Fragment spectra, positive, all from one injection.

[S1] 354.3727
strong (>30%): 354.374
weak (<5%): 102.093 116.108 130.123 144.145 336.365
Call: Likely formula C23H47NO ([M+H]+, ion C23H48NO+). Observed at 543 s.
Possible structures for C23H47NO [M+H]+ (probability): N,N-dimethylhenicosanamide, CCCCCCCCCCCCCCCCCCCCC(=O)N(C)C, p=45%; not listed, p=55%
Assigned peaks: 354.374 = C23H48NO+ precursor; 336.365 = C23H46N+ (loss of H2O); 130.123 = C7H16NO+; 116.108 = C6H14NO+; 102.093 = C5H12NO+

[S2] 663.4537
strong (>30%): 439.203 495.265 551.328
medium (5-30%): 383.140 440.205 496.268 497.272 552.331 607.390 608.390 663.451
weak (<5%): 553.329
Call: Neutral formula C42H63O4P ([M+H]+); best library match Tris(2,4-di-tert-butylphenyl)phosphate, SMILES CC(C)(C)c1ccc(OP(=O)(Oc2ccc(C(C)(C)C)cc2C(C)(C)C)Oc2ccc(C(C)(C)C)cc2C(C)(C)C)c(C(C)(C)C)c1. (Organic acids and derivatives > Organic phosphoric acids and derivatives). Observed at 611 s.
Assigned peaks: 663.451 = C42H64O4P+ precursor; 607.390 = C38H56O4P+ (loss of C4H8); 551.328 = C34H48O4P+ (loss of C8H16); 495.265 = C30H40O4P+ (loss of C12H24); 439.203 = C26H32O4P+; 383.140 = C22H24O4P+

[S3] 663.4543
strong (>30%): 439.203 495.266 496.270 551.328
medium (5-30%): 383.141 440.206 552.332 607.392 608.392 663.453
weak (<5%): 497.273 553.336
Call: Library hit: Tris(2,4-di-tert-butylphenyl)phosphate; C42H63O4P; [M+H]+; CC(C)(C)c1ccc(OP(=O)(Oc2ccc(C(C)(C)C)cc2C(C)(C)C)Oc2ccc(C(C)(C)C)cc2C(C)(C)C)c(C(C)(C)C)c1. Class: Organic acids and derivatives > Organic phosphoric acids and derivatives. Observed at 613 s.
Assigned peaks: 663.453 = C42H64O4P+ precursor; 607.392 = C38H56O4P+ (loss of C4H8); 551.328 = C34H48O4P+ (loss of C8H16); 495.266 = C30H40O4P+ (loss of C12H24); 439.203 = C26H32O4P+; 383.141 = C22H24O4P+

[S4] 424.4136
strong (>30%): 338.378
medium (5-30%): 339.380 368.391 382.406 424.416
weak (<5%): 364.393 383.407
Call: Best ion formula, uncertain: C27H54NO2+. Observed at 619 s.
Assigned peaks: 424.416 = C27H54NO2+ precursor; 382.406 = C25H52NO+ (loss of C2H2O); 368.391 = C24H50NO+ (loss of C3H4O); 338.378 = C23H48N+ (loss of C4H6O2)

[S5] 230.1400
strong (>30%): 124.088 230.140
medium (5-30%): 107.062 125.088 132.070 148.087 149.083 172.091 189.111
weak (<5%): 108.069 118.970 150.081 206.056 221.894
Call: Ion formula C12H16N5+; adduct and structure open. Likely class: Diazines. Observed at 740 s.
Assigned peaks: 230.140 = C12H16N5+ precursor; 149.083 = C7H9N4+ (loss of C5H7N); 148.087 = C8H10N3+ (loss of C4H6N2); 124.088 = C6H10N3+ (loss of C6H6N2); 107.062 = C6H7N2+ (loss of C6H9N3)

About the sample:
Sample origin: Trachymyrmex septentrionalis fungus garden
MS platform: maXis
Study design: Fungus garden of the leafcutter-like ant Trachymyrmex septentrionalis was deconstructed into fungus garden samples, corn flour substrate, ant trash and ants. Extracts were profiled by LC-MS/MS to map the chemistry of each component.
Extract: dichloromethane:methanol 2:1
Material: fungus garden
Method: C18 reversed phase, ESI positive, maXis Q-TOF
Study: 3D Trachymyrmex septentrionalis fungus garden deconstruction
